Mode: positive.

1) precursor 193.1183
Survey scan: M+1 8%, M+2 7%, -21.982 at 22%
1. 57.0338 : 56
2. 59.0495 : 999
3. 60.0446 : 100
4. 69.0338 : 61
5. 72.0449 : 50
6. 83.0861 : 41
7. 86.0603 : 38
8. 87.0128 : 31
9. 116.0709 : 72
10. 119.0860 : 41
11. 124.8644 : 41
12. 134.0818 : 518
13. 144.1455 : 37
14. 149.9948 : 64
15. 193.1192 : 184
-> Tentative composition C7H17N2O4+. (p = 0.53). RT = 0.7 min Energy setting: 35.
Peaks:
- 57.0338: C3H5O+
- 59.0495: C3H7O+
- 60.0446: C2H6NO+
- 69.0338: C4H5O+
- 72.0449: C3H6NO+
- 83.0861: C6H11+
- 116.0709: C5H10NO2+ (loss of C2H7NO2)
- 134.0818: C5H12NO3+ (loss of C2H5NO)
- 193.1192: C7H17N2O4+ precursor

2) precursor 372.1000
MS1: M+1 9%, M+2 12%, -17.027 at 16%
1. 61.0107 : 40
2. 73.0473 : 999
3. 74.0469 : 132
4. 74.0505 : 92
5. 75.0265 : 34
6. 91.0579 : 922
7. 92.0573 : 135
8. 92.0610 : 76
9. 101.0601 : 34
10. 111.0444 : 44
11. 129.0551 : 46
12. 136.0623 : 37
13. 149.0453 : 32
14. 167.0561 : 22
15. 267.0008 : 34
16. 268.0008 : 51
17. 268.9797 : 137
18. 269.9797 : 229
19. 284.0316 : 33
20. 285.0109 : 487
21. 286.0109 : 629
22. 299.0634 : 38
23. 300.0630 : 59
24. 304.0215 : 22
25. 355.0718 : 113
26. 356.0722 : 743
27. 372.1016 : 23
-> No confident match or formula. RT = 1.0 min Energy setting: 35.

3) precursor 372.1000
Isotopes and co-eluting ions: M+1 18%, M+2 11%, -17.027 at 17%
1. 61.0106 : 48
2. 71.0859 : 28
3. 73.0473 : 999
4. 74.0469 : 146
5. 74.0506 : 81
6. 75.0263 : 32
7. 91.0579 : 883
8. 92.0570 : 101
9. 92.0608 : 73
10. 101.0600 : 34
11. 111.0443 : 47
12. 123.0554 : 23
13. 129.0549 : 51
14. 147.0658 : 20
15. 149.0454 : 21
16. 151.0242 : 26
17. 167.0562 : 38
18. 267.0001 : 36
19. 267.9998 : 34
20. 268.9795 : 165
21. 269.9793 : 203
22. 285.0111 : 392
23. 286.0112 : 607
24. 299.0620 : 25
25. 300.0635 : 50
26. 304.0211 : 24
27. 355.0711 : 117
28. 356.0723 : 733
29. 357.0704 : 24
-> No confident match or formula. RT = 1.3 min Energy setting: 35.

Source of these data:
Sample origin: Vibrio cholerae
Acquired on: Thermo Fusion Orbitrap
Strain: N16961 background
Method: rp pos
Material: bacterial cells
Genotype: wild type
Sample metadata: sample source: Bacterial origin
Study: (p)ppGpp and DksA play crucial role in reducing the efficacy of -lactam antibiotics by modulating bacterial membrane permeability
